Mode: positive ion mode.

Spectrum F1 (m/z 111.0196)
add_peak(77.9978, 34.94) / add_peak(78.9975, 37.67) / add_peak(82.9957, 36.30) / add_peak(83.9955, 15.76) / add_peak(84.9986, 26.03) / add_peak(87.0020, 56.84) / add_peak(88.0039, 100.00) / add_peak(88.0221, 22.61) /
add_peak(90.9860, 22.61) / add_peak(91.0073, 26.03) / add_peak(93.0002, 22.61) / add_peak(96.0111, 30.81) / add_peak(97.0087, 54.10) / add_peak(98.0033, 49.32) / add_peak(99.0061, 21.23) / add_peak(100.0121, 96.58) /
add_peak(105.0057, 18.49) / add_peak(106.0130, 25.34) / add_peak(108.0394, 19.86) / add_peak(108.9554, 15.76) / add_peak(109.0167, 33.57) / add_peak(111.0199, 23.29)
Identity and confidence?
No confident match or formula. Elutes at 8.8 min.

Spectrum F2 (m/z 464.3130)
add_peak(79.0531, 1.21) / add_peak(84.0797, 1.96) / add_peak(142.0240, 0.94) / add_peak(155.0097, 3.36) C3H8O5P+ / add_peak(169.1018, 0.77) / add_peak(173.0178, 3.74) / add_peak(184.0740, 0.99) / add_peak(198.0516, 2.85) C5H13NO5P+ /
add_peak(266.2833, 1.16) / add_peak(292.2987, 37.82) C20H38N+ / add_peak(293.3045, 9.91) / add_peak(310.3090, 13.84) C20H40NO+ / add_peak(311.3161, 1.96) / add_peak(312.3068, 1.09) / add_peak(315.9711, 0.82) / add_peak(316.9997, 0.82) /
add_peak(330.1537, 0.80) / add_peak(347.2973, 0.82) / add_peak(390.2749, 4.01) C20H41NO4P+ (loss of C3H6O2) / add_peak(390.3102, 0.82) / add_peak(391.9199, 0.80) / add_peak(421.2680, 1.16) / add_peak(446.2992, 4.35) C23H45NO5P+ (loss of H2O) / add_peak(447.3008, 0.87) /
add_peak(455.2923, 0.99) / add_peak(462.2461, 0.82) / add_peak(462.3716, 0.92) / add_peak(464.3125, 100.00) precursor
What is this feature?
[M+H]+ of C23H46NO6P. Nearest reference: LPE O-18:2; the fit is partial. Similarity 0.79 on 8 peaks. Elutes at 8.8 min.

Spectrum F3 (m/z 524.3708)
add_peak(86.0960, 1.59) / add_peak(104.1039, 1.09) / add_peak(124.9997, 4.39) C2H6O4P+ / add_peak(184.0723, 100.00) C5H15NO4P+ / add_peak(185.0764, 4.20) / add_peak(341.3035, 4.17) C21H41O3+ / add_peak(524.3711, 76.17) precursor
Which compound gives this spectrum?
The ion is C26H55NO7P+. Likely class: Glycerophospholipids. Estimated probability 1.00. Elutes at 9.1 min.

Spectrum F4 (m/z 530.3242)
add_peak(86.0959, 4.09) C5H12N+ / add_peak(95.0841, 5.62) C7H11+ / add_peak(98.9838, 5.11) H4O4P+ / add_peak(105.0654, 4.60) / add_peak(137.0875, 3.45) / add_peak(172.1248, 4.21) / add_peak(184.0711, 5.36) C5H15NO4P+ / add_peak(194.9972, 3.83) /
add_peak(236.1268, 4.85) C13H18NO3+ / add_peak(282.8969, 3.96) / add_peak(300.0811, 3.83) / add_peak(343.3416, 3.83) / add_peak(343.6945, 4.09) / add_peak(358.3078, 13.16) C24H40NO+ / add_peak(389.3027, 73.05) C25H41O3+ / add_peak(390.2785, 3.96) /
add_peak(390.3113, 5.87) C21H45NO3P+ / add_peak(396.9170, 3.83) / add_peak(397.0585, 4.09) / add_peak(410.9756, 3.58) / add_peak(411.0245, 3.45) / add_peak(440.2033, 3.58) / add_peak(484.4713, 4.72) / add_peak(485.3842, 3.83) /
add_peak(509.2571, 5.87) / add_peak(510.2870, 5.36) / add_peak(519.7471, 4.09) / add_peak(530.3259, 100.00) precursor
Which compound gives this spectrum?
The ion is C27H49NO7P+. Likely class: Glycerophospholipids. Estimated probability 0.97. Elutes at 8.8 min.

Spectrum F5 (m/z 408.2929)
add_peak(81.0699, 45.31) C6H9+ / add_peak(82.0717, 6.02) / add_peak(95.0843, 42.09) C7H11+ / add_peak(96.0900, 6.29) / add_peak(107.0839, 8.67) C8H11+ / add_peak(109.1005, 9.79) C8H13+ / add_peak(119.0846, 6.29) C9H11+ / add_peak(121.1005, 15.38) C9H13+ /
add_peak(123.1166, 15.94) C9H15+ / add_peak(133.0983, 6.43) / add_peak(135.1116, 7.97) / add_peak(136.0419, 100.00) C4H10NO2S+ / add_peak(137.1322, 29.79) C10H17+ / add_peak(138.0351, 8.39) C7H8NS+ / add_peak(149.1326, 44.07) C11H17+ / add_peak(163.1449, 19.30) /
add_peak(175.1488, 6.85) C10H23S+ / add_peak(177.1624, 8.39) C13H21+ / add_peak(184.0733, 7.14) / add_peak(189.1707, 8.25) / add_peak(191.1773, 10.49) C14H23+ / add_peak(203.1770, 6.85) C15H23+ / add_peak(205.1954, 7.97) C15H25+ / add_peak(217.1864, 7.28) /
add_peak(273.2545, 11.19) C20H33+ / add_peak(274.2664, 12.03) / add_peak(371.2657, 6.29) / add_peak(408.2914, 73.14) precursor
Best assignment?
C24H42NO2S+; most likely C24H41NO2S as [M+H]+. No structure assigned. Likely class: Prenol lipids. Estimated probability 0.92. Elutes at 8.9 min.
Candidates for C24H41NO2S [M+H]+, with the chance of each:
33% COC(=O)C(N)CSCC=C(C)CCC=C(C)CCC=C(C)CCC=C(C)C
5% COC(=O)C(CS)NCC=C(C)CCC=C(C)CCC=C(C)CCC=C(C)C
3% COC(=O)C(N)CSC(C=C(C)CCC=C(C)C)CC=C(C)CCC=C(C)C
59% not listed

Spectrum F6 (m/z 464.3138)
add_peak(95.0821, 1.39) / add_peak(139.1536, 1.33) / add_peak(142.0234, 2.00) / add_peak(151.1470, 0.91) / add_peak(155.0098, 3.85) C3H8O5P+ / add_peak(162.9009, 0.91) / add_peak(171.0052, 1.72) / add_peak(173.0165, 1.72) /
add_peak(176.1368, 1.27) / add_peak(184.0774, 2.72) / add_peak(198.0552, 3.63) / add_peak(205.0485, 1.05) / add_peak(222.1817, 1.00) / add_peak(222.9380, 0.91) / add_peak(292.2994, 45.92) C20H38N+ / add_peak(293.3017, 7.90) /
add_peak(310.3109, 12.89) C20H40NO+ / add_peak(311.3119, 1.97) / add_peak(339.4175, 0.91) / add_peak(390.2730, 3.05) C20H41NO4P+ (loss of C3H6O2) / add_peak(397.3170, 0.91) / add_peak(421.2648, 1.03) / add_peak(426.7414, 0.94) / add_peak(441.4578, 1.00) /
add_peak(446.3061, 6.73) / add_peak(447.3063, 1.03) / add_peak(448.3253, 0.91) / add_peak(464.3136, 100.00) precursor
Identity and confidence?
[M+H]+ of C23H46NO6P. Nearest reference: LPE O-18:2; the fit is partial. Belongs to ether lysophosphatidylethanolamine. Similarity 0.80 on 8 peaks. Elutes at 8.8 min.

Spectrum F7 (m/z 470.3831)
add_peak(85.0274, 20.03) C4H5O2+ / add_peak(98.0942, 1.63) / add_peak(103.0359, 1.80) / add_peak(109.1051, 1.63) / add_peak(144.1002, 3.27) C7H14NO2+ / add_peak(145.0474, 3.92) C6H9O4+ / add_peak(145.1049, 1.74) / add_peak(184.0735, 2.99) /
add_peak(189.1611, 1.74) C14H21+ / add_peak(240.1016, 1.85) / add_peak(247.0124, 1.63) / add_peak(259.9814, 1.80) / add_peak(299.0981, 1.91) / add_peak(312.2678, 1.74) / add_peak(360.1639, 2.01) / add_peak(379.7426, 2.12) /
add_peak(391.7246, 2.67) / add_peak(393.2966, 2.01) C24H41O4+ (loss of C3H11NO) / add_peak(407.9298, 1.69) / add_peak(408.7606, 2.07) / add_peak(411.3147, 2.23) / add_peak(416.1669, 1.63) / add_peak(421.3324, 2.07) C26H45O4+ (loss of CH7NO) / add_peak(422.1885, 1.85) /
add_peak(435.8135, 2.07) / add_peak(452.7023, 1.63) / add_peak(467.4085, 1.85) / add_peak(470.3837, 100.00) precursor
Best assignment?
Level 3: CAR 20:1;O | C27H51NO5 | [M+H]+. Elutes at 8.9 min.

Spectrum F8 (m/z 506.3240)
add_peak(76.0196, 2.02) / add_peak(86.0956, 3.86) / add_peak(87.1001, 2.02) / add_peak(97.0990, 2.35) / add_peak(102.0915, 3.11) / add_peak(104.1063, 61.96) C5H14NO+ / add_peak(109.1031, 3.20) / add_peak(121.1015, 2.64) /
add_peak(124.9980, 11.68) C2H6O4P+ / add_peak(155.0083, 2.73) / add_peak(163.0145, 2.12) / add_peak(166.0602, 3.81) / add_peak(181.0252, 6.59) C5H10O5P+ / add_peak(184.0717, 100.00) C5H15NO4P+ / add_peak(185.0764, 3.96) / add_peak(216.0696, 2.73) /
add_peak(240.0944, 2.68) / add_peak(291.2753, 3.63) / add_peak(327.2883, 4.80) C20H39O3+ / add_peak(328.2861, 2.21) / add_peak(334.3124, 3.63) / add_peak(365.3033, 32.81) C23H41O3+ / add_peak(366.3046, 10.93) / add_peak(445.2766, 5.18) /
add_peak(488.3118, 14.12) C25H47NO6P+ (loss of H2O) / add_peak(492.3536, 3.16) / add_peak(503.3589, 5.70) / add_peak(506.3228, 74.80) precursor
What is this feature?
The ion is C25H49NO7P+. Likely class: Glycerophospholipids. Estimated probability 0.99. Elutes at 8.8 min.

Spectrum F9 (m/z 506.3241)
add_peak(83.0843, 2.55) / add_peak(86.0961, 8.37) C5H12N+ / add_peak(95.0844, 4.19) C7H11+ / add_peak(104.0365, 2.55) / add_peak(104.1052, 87.35) C5H14NO+ / add_peak(124.9983, 23.89) C2H6O4P+ / add_peak(145.1018, 3.37) / add_peak(166.0616, 15.69) C5H13NO3P+ /
add_peak(181.0222, 6.49) / add_peak(184.0724, 100.00) C5H15NO4P+ / add_peak(185.0804, 2.38) / add_peak(194.9674, 3.04) / add_peak(218.0570, 2.55) / add_peak(240.0987, 3.86) / add_peak(246.9560, 2.79) / add_peak(365.3022, 5.91) C23H41O3+ /
add_peak(386.9468, 2.87) / add_peak(418.2177, 2.79) / add_peak(420.3541, 2.96) / add_peak(445.2687, 2.87) / add_peak(446.2798, 7.06) / add_peak(448.7278, 2.63) / add_peak(450.4218, 2.46) / add_peak(488.3391, 2.71) /
add_peak(492.3329, 2.55) / add_peak(492.3600, 2.96) / add_peak(503.3542, 5.99) / add_peak(504.2191, 2.96)
What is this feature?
The ion is C25H49NO7P+. Estimated probability 1.00. Elutes at 8.9 min.

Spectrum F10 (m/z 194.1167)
add_peak(111.0086, 7.62) / add_peak(130.9984, 7.87) / add_peak(133.0863, 6.35) / add_peak(135.0433, 62.45) C8H7O2+ (loss of C3H9N) / add_peak(141.9656, 6.09) / add_peak(152.1136, 5.58) / add_peak(179.9911, 6.60) / add_peak(194.1156, 100.00) precursor
Annotation?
C11H16NO2+; most likely C11H15NO2 as [M+H]+. No structure assigned. Estimated probability 0.91. Elutes at 9.1 min.
Candidates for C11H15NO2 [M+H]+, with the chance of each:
7% CNC(C)Cc1cccc(C(=O)O)c1 (in silico)
3% 1,3-Benzodioxolylbutanamine, CCC(N)Cc1ccc2c(c1)OCO2
90% not listed

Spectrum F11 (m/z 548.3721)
add_peak(86.0946, 2.84) C5H12N+ / add_peak(88.0408, 4.18) / add_peak(104.1059, 22.57) C5H14NO+ / add_peak(105.1067, 1.84) / add_peak(106.0480, 4.72) C3H8NO3+ / add_peak(119.0908, 1.59) / add_peak(125.0001, 2.51) C2H6O4P+ / add_peak(155.0098, 5.47) C3H8O5P+ /
add_peak(166.0576, 2.72) / add_peak(173.0189, 3.43) C3H10O6P+ / add_peak(184.0380, 2.51) C11H6NO2+ / add_peak(184.0720, 52.10) C5H15NO4P+ / add_peak(185.0737, 4.30) / add_peak(258.1238, 1.80) / add_peak(260.0549, 1.71) / add_peak(291.2626, 1.88) /
add_peak(313.2702, 1.92) / add_peak(365.3059, 32.47) / add_peak(366.3056, 7.86) / add_peak(378.2987, 1.59) / add_peak(445.2714, 3.85) / add_peak(530.3565, 1.67) / add_peak(530.3804, 2.17) / add_peak(532.3076, 6.56) /
add_peak(533.3023, 2.51) / add_peak(545.3404, 2.26) / add_peak(546.3469, 4.18) / add_peak(548.3701, 100.00) precursor
Annotation?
Fragments are those of a lysophosphatidylcholine. Mass fits LPC 20:2, C28H54NO7P, as [M+H]+. Elutes at 8.9 min.

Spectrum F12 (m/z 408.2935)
add_peak(81.0694, 45.29) C6H9+ / add_peak(83.0862, 5.23) C6H11+ / add_peak(93.0682, 5.78) C7H9+ / add_peak(95.0847, 17.10) C7H11+ / add_peak(107.0844, 15.69) C8H11+ / add_peak(109.1007, 14.99) C8H13+ / add_peak(111.1178, 4.76) / add_peak(119.0138, 9.45) /
add_peak(121.0997, 22.72) C9H13+ / add_peak(123.1159, 16.71) C9H15+ / add_peak(133.1011, 5.54) C10H13+ / add_peak(135.1138, 9.68) / add_peak(136.0411, 100.00) C4H10NO2S+ / add_peak(137.0372, 4.92) / add_peak(137.1326, 16.86) C10H17+ / add_peak(147.1210, 6.79) /
add_peak(149.1320, 26.07) C11H17+ / add_peak(163.1488, 8.82) / add_peak(184.0711, 7.18) / add_peak(189.1624, 6.24) C14H21+ / add_peak(191.1830, 5.78) / add_peak(205.1900, 6.17) / add_peak(217.1946, 13.20) C16H25+ / add_peak(273.2575, 17.25) /
add_peak(305.2260, 5.70) C20H33S+ / add_peak(371.2694, 6.79) / add_peak(405.7431, 8.82) / add_peak(408.2924, 80.18) precursor
Annotation?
C24H42NO2S+; most likely C24H41NO2S as [M+H]+. No structure assigned. Likely class: Prenol lipids. Estimated probability 0.95. Elutes at 8.9 min.
Candidates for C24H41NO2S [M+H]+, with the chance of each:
33% COC(=O)C(N)CSCC=C(C)CCC=C(C)CCC=C(C)CCC=C(C)C
5% COC(=O)C(CS)NCC=C(C)CCC=C(C)CCC=C(C)CCC=C(C)C
3% COC(=O)C(N)CSC(C=C(C)CCC=C(C)C)CC=C(C)CCC=C(C)C
59% not listed

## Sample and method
Source: Mus musculus
Mass spectrometer: Bruker impact HD (Q-TOF)
Study design: Maternal and fetal metabolites of pregnant mice at embryonic day 16.5 were profiled by LC-MS.
Time: embryonic day 16.5
Data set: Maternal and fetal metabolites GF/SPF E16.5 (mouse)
